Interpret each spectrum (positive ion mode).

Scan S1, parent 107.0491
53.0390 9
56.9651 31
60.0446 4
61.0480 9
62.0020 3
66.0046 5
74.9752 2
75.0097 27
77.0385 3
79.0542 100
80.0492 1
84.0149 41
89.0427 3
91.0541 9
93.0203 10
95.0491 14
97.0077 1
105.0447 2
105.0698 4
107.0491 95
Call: The ion is C7H7O+. (p = 1.00). RT = 35 s.
Assigned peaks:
- 79.0542 C6H7+
- 53.0390 C4H5+

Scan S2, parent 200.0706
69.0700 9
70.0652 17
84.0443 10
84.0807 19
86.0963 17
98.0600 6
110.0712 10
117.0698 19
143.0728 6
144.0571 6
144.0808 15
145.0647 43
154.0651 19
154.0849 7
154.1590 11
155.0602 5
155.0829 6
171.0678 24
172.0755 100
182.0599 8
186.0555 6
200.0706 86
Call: The ion is C12H10NO2+. (p = 0.95). RT = 33 s.
Assigned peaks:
- 200.0706 precursor
- 186.0555 C11H8NO2+
- 182.0599 C12H8NO+
- 172.0755 C11H10NO+
- 171.0678 C11H9NO+•
- 154.0651 C11H8N+
- 145.0647 C10H9O+
- 144.0808 C10H10N+
- 117.0698 C9H9+
- 84.0443 C4H6NO+

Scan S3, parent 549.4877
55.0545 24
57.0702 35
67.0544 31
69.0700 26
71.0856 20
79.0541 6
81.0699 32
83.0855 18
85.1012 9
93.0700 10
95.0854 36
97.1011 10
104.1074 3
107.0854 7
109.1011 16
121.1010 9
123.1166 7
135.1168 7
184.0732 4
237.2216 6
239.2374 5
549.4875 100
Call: Likely formula C35H66O5 ([M+H-H2O]+, ion C35H65O4+). Likely class: Glycerolipids. (p = 0.97). RT = 233 s.
Assigned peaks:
- 549.4875 precursor
- 239.2374 C16H31O+
- 237.2216 C16H29O+
- 184.0732 C9H12O4+•
- 135.1168 C10H15+
- 123.1166 C9H15+
- 121.1010 C9H13+
- 109.1011 C8H13+
- 107.0854 C8H11+
- 97.1011 C7H13+
- 95.0854 C7H11+
- 93.0700 C7H9+
- 85.1012 C6H13+
- 83.0855 C6H11+
- 81.0699 C6H9+
- 79.0541 C6H7+
- 71.0856 C5H11+
- 69.0700 C5H9+
- 67.0544 C5H7+
- 57.0702 C4H9+
- 55.0545 C4H7+

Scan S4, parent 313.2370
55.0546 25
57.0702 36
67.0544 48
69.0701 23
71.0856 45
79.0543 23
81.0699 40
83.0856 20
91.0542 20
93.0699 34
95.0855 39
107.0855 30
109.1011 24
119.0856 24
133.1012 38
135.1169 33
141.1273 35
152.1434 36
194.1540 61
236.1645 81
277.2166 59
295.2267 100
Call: The ion is C18H33O4+. (p = 0.99). RT = 169 s.
Assigned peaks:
- 295.2267 C18H31O3+
- 277.2166 C18H29O2+
- 141.1273 C9H17O+
- 135.1169 C10H15+
- 133.1012 C10H13+
- 119.0856 C9H11+
- 109.1011 C8H13+
- 107.0855 C8H11+
- 95.0855 C7H11+
- 93.0699 C7H9+
- 91.0542 C7H7+
- 83.0856 C6H11+
- 81.0699 C6H9+
- 79.0543 C6H7+
- 71.0856 C5H11+
- 69.0701 C5H9+
- 67.0544 C5H7+
- 57.0702 C4H9+
- 55.0546 C4H7+

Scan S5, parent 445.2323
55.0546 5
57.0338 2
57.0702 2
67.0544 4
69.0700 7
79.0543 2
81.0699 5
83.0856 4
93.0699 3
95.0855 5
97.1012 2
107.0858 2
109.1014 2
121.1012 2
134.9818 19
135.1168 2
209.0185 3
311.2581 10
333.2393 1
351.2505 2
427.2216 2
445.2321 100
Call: Likely formula C20H39O7P ([M+Na]+, ion C20H39NaO7P+). Likely class: Glycerophospholipids. (p = 0.93). RT = 196 s.
Assigned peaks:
- 445.2321 precursor
- 427.2216 C20H37NaO6P+
- 351.2505 C19H36NaO4+
- 333.2393 C19H34NaO3+
- 311.2581 C19H35O3+
- 209.0185 C4H11NaO6P+
- 135.1168 C10H15+
- 134.9818 CH5NaO4P+
- 121.1012 C9H13+
- 109.1014 C8H13+
- 107.0858 C8H11+
- 97.1012 C7H13+
- 95.0855 C7H11+
- 93.0699 C7H9+
- 83.0856 C6H11+
- 81.0699 C6H9+
- 79.0543 C6H7+
- 69.0700 C5H9+
- 67.0544 C5H7+
- 57.0702 C4H9+
- 57.0338 C3H5O+
- 55.0546 C4H7+
Ranked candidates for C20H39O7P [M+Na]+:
- CCCCCCC=CCCCCCCCC(=O)OCC(O)COP(=O)(O)OC (in silico) 17%
- not listed 83%

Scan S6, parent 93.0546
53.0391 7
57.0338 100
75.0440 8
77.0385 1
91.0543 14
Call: The ion is C3H9O3+. Likely class: Organooxygen compounds. (p = 1.00). RT = 24 s.
Assigned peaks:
- 75.0440 C3H7O2+
- 57.0338 C3H5O+

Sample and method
Species: Mus musculus
Mass spectrometer: Q Exactive
Preparation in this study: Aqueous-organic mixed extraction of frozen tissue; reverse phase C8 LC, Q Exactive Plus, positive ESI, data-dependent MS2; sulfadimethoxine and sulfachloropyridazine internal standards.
Treatment: Trypanosoma cruzi infection
Material: large intestine tissue
Health: Chagas disease
Method: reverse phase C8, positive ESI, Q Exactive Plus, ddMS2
Time: 89 days post infection
Setting: 2.5 cm from anus
Dataset: Mice GIMap Large-Intestine Positive
Accession: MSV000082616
